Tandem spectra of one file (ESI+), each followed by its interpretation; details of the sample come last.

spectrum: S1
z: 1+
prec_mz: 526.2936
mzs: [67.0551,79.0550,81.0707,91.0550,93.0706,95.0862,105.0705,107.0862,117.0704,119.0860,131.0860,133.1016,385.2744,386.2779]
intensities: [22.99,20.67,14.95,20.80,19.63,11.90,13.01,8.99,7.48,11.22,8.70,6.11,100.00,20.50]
ann: ["C5H7+","C6H7+","C6H9+","C7H7+","C7H9+","C7H11+","C8H9+","C8H11+","C9H9+","C9H11+","C10H11+","C10H13+",null,null]
Assignment: Fragments are those of a lysophosphatidylethanolamine. Mass fits LPE 22:6, C27H44NO7P, as [M+H]+. Observed at 2.9 min.

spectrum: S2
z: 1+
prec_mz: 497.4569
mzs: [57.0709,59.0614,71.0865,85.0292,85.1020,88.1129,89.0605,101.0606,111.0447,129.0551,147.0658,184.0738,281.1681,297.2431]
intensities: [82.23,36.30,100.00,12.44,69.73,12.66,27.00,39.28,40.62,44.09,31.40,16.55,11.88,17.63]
ann: ["C4H9+",null,"C5H11+","C4H5O2+","C6H13+",null,null,"C5H9O2+","C6H7O2+","C6H9O3+","C6H11O4+",null,null,"C18H33O3+"]
Assignment: Ion formula C31H61O4+; adduct and structure open. Likely class: Fatty Acyls. Observed at 3.0 min.

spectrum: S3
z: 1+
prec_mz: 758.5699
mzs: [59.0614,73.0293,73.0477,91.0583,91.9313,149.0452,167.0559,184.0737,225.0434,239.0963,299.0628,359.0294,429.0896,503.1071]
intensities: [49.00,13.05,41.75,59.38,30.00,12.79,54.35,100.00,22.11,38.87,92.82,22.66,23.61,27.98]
ann: [null,"C3H5O2+",null,null,null,"C5H9O5+",null,null,null,null,null,null,null,null]
Assignment: Fragments are those of a phosphatidylcholine. Mass fits PC 34:2, C42H80NO8P, as [M+H]+. Observed at 2.9 min.

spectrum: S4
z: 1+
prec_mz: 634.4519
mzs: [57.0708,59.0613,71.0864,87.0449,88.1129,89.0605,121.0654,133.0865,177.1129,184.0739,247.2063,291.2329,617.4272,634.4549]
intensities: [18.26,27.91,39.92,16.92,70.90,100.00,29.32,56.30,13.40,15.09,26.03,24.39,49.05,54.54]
ann: ["C4H9+",null,"C5H11+","C4H7O2+",null,"C4H9O2+","C8H9O+","C6H13O3+","C8H17O4+",null,"C17H27O+","C19H31O2+","C33H61O10+","C33H64NO10+ precursor"]
Assignment: Ion formula C33H64NO10+; adduct and structure open. Likely class: Phenol ethers. Observed at 3.1 min.

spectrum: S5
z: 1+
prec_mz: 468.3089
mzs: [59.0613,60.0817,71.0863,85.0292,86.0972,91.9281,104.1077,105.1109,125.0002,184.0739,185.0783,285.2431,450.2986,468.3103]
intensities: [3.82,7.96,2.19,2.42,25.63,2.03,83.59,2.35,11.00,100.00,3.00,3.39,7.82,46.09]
ann: [null,"C3H10N+",null,null,"C5H12N+",null,"C5H14NO+",null,"C2H6O4P+",null,null,null,"C22H45NO6P+","C22H47NO7P+ precursor"]
Assignment: lysophosphatidylcholine; LPC 14:0; C22H46NO7P; [M+H]+. Observed at 3.0 min.

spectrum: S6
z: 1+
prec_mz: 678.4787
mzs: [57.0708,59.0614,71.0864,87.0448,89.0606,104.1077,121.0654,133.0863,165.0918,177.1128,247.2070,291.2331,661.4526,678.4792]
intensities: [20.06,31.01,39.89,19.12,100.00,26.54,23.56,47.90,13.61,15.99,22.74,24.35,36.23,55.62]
ann: ["C4H9+",null,"C5H11+","C4H7O2+","C4H9O2+",null,"C8H9O+","C6H13O3+","C10H13O2+","C8H17O4+","C17H27O+","C19H31O2+","C35H65O11+","C35H68NO11+ precursor"]
Assignment: Ion formula C35H68NO11+; adduct and structure open. Likely class: Phenol ethers. Observed at 3.0 min.

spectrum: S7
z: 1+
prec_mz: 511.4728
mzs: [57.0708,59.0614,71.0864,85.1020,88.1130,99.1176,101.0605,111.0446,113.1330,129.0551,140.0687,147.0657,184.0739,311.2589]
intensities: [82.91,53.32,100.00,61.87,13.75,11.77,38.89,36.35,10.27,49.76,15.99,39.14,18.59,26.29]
ann: ["C4H9+",null,"C5H11+","C6H13+",null,"C7H15+","C5H9O2+","C6H7O2+","C8H17+","C6H9O3+",null,"C6H11O4+",null,"C19H35O3+"]
Assignment: Ion formula C32H63O4+; adduct and structure open. Likely class: Fatty Acyls. Observed at 3.0 min.

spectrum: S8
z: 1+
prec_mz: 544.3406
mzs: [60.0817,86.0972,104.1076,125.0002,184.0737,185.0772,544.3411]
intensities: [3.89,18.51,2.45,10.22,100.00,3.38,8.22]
ann: [null,"C5H12N+",null,"C2H6O4P+",null,null,"C28H51NO7P+ precursor"]
Assignment: Level 3: LPC 20:4 | C28H50NO7P | [M+H]+. The chain is known only by its carbons and double bonds. Observed at 2.9 min.

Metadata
Species: Homo sapiens
Mass spectrometer: Q-Exactive
Preparation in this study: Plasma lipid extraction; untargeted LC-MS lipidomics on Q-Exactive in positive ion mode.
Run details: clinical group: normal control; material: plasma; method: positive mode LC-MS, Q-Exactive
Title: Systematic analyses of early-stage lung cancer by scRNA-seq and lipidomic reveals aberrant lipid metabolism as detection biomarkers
